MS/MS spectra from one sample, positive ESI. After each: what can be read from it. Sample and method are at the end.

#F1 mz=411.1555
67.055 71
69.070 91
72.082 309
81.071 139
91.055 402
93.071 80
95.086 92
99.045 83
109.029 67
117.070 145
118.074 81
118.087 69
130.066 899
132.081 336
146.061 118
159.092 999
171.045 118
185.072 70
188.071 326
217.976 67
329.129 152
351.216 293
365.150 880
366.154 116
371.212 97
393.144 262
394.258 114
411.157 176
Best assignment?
The ion is C22H23N2O6+. Likely class: Carboxylic acids and derivatives. Estimated probability 0.97. Elutes at 957 s.

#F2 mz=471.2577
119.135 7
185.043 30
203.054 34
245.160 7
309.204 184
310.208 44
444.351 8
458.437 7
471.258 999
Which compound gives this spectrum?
Ion C22H40NaO9+, likely [M+Na]+ of C22H40O9; structure open. Estimated probability 0.98. Elutes at 950 s.

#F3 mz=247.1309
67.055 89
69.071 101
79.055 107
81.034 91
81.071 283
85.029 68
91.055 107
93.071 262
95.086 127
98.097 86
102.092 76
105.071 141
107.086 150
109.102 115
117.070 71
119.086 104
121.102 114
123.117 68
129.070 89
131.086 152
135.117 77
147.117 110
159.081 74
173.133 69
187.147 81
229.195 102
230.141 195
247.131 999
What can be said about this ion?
The ion is C13H20NaO3+. This ion alone may not settle the call. Estimated probability 0.93. Elutes at 950 s.

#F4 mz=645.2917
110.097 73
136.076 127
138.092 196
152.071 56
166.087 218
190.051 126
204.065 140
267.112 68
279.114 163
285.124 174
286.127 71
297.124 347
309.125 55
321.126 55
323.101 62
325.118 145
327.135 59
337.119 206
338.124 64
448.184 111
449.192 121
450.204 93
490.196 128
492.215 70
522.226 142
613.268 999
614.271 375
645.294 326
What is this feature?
Ion C35H41N4O8+, likely [M+H]+ of C35H40N4O8; structure open. Likely class: Tetrapyrroles and derivatives. Estimated probability 0.98. Elutes at 974 s.
Chance of each structure for C35H40N4O8 [M+H]+: C=CC1=C(C)C(Cc2[nH]c(C3c4[nH]c(Cc5[nH]c(C=O)c(C)c5CCO)c(C)c4C(=O)C3C(=O)OC)c(CCC(=O)O)c2C)NC1=O: 0.30 | not listed: 0.70

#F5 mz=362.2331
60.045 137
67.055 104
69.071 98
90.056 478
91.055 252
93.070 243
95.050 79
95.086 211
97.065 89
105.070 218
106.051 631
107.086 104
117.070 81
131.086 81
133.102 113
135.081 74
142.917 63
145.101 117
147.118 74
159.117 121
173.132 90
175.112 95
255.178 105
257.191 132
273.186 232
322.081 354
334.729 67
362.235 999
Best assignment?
The ion is C21H32NO4+. Estimated probability 0.99. Elutes at 987 s.

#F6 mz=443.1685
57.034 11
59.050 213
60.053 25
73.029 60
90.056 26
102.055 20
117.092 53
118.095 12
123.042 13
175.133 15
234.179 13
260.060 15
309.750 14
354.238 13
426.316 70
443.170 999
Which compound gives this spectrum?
Ion C22H28NaO8+, likely [M+Na]+ of C22H28O8; structure open. Likely class: Stilbenes. This ion alone may not settle the call. Estimated probability 0.93. Elutes at 941 s.

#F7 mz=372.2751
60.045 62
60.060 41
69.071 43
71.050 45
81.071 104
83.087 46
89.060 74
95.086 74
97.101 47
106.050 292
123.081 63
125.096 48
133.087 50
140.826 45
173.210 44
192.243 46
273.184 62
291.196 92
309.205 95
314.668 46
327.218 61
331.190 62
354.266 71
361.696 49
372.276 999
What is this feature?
The ion is C20H38NO5+. Estimated probability 0.99. Elutes at 982 s.

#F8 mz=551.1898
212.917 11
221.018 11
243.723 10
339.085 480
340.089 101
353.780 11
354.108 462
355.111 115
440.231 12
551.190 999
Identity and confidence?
Ion C28H32NaO10+, likely [M+Na]+ of C28H32O10; structure open. Estimated probability 0.99. Elutes at 984 s.
Chance of each structure for C28H32O10 [M+Na]+: COc1cc(C(O)C(CO)Oc2c(OC)cc(C=Cc3cc(OC)c(O)c(OC)c3)cc2OC)ccc1O (in silico): 0.14 | COc1ccc2c(c1)C(CO)C(c1cc(OC)c(OC(CO)C(O)c3ccc(O)c(OC)c3)c(OC)c1)O2: 0.09 | not listed: 0.77

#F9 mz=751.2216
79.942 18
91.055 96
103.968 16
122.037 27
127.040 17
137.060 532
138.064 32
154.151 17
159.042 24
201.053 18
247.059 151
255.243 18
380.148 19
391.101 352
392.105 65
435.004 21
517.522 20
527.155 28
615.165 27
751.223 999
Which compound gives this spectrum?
Ion C36H40NaO16+, likely [M+Na]+ of C36H40O16; structure open. Estimated probability 0.97. Elutes at 945 s.

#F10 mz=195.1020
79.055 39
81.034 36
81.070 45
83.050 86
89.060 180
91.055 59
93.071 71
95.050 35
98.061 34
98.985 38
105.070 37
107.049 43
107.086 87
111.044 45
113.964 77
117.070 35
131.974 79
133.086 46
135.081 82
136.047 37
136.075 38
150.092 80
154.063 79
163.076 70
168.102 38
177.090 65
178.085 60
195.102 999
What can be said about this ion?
The ion is C11H15O3+. Estimated probability 1.00. Elutes at 961 s.
Chance of each structure for C11H14O3 [M+H]+: COC(=O)C1=CC(=O)C2CCCCC12: 0.16 | C=C1CCC2C(C(=O)OC)=COCC12: 0.07 | not listed: 0.77

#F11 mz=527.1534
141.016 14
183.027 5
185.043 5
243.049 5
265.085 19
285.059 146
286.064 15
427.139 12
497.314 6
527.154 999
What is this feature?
Ion C25H28NaO11+, likely [M+Na]+ of C25H28O11; structure open. Likely class: Stilbenes. Estimated probability 0.99. Elutes at 942 s.

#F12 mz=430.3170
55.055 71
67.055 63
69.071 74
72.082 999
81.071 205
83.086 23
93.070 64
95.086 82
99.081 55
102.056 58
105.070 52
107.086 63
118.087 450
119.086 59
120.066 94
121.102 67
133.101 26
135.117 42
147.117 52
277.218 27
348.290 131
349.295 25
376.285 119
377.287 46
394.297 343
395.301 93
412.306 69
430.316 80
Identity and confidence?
Ion C23H44NO6+, likely [M+H]+ of C23H43NO6; structure open. Likely class: Carboxylic acids and derivatives. Estimated probability 0.98. Elutes at 960 s.

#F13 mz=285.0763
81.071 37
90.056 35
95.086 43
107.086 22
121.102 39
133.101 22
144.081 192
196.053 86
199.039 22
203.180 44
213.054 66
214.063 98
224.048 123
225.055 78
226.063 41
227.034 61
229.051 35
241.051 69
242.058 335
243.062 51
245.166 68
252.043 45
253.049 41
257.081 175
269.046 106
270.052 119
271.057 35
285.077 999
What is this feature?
Ion C16H13O5+, likely [M+H]+ of C16H12O5; structure open. Estimated probability 0.95. Elutes at 983 s.

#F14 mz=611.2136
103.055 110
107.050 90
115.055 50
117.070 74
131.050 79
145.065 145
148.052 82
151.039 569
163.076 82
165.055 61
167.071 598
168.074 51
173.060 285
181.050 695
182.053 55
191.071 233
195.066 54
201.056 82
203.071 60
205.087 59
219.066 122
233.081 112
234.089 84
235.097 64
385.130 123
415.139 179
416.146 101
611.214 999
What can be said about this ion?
The ion is C32H35O12+. Likely class: Furanoid lignans. Estimated probability 0.95. Elutes at 960 s.

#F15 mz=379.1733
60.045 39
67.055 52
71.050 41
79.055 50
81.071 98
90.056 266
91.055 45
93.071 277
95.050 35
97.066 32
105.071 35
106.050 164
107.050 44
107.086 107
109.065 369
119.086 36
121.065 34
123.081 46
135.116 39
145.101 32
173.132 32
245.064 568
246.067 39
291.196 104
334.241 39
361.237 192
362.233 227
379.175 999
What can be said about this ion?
Ion C18H28NaO7+, likely [M+Na]+ of C18H28O7; structure open. Estimated probability 0.94. Elutes at 946 s.

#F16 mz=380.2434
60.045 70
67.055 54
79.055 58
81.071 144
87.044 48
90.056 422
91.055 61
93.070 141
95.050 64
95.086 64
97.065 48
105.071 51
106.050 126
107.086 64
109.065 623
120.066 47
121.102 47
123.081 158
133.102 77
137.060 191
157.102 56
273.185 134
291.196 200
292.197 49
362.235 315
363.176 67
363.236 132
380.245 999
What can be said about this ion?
The ion is C21H34NO5+. Estimated probability 0.98. Elutes at 949 s.

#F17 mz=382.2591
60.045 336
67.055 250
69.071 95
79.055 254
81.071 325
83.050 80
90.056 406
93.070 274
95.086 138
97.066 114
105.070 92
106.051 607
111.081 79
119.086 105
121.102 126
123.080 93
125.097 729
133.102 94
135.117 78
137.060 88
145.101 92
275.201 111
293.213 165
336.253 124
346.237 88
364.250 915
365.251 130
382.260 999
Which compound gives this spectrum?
The ion is C21H36NO5+. Likely class: Carboxylic acids and derivatives. Estimated probability 1.00. Elutes at 948 s.

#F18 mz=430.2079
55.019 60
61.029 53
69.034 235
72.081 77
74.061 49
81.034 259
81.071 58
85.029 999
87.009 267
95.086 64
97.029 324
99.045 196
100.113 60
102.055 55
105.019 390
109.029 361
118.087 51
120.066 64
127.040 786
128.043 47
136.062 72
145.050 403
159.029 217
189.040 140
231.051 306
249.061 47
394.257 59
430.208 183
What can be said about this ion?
Ion C20H32NO9+, likely [M+NH4]+ of C20H28O9; structure open. Estimated probability 0.98. Elutes at 980 s.

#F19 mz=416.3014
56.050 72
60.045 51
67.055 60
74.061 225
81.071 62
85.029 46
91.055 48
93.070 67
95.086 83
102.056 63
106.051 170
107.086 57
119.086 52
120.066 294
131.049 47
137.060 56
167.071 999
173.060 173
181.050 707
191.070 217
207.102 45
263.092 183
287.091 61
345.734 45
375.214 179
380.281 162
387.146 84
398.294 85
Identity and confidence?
Ion C22H42NO6+, likely [M+H]+ of C22H41NO6; structure open. Estimated probability 0.92. Elutes at 970 s.

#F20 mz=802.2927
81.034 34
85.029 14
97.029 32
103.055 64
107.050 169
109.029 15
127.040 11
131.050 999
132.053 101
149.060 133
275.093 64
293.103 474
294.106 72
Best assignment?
Ion C39H48NO17+, likely [M+NH4]+ of C39H44O17; structure open. Likely class: Organooxygen compounds. Estimated probability 0.97. Elutes at 940 s.

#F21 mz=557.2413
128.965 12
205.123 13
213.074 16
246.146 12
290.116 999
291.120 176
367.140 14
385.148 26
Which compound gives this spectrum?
The ion is C34H34N2NaO4+. This ion alone may not settle the call. Estimated probability 0.97. Elutes at 940 s.

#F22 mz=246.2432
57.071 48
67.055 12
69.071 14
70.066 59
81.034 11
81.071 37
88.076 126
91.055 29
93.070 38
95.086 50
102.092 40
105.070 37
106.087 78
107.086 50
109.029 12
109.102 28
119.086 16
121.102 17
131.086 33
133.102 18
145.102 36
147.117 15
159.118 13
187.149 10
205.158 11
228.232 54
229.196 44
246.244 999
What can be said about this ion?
The ion is C14H32NO2+. Estimated probability 1.00. Elutes at 950 s.

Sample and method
Sample origin: Cyrtopodium glutiniferum
Acquired on: Q Exactive Plus
Preparation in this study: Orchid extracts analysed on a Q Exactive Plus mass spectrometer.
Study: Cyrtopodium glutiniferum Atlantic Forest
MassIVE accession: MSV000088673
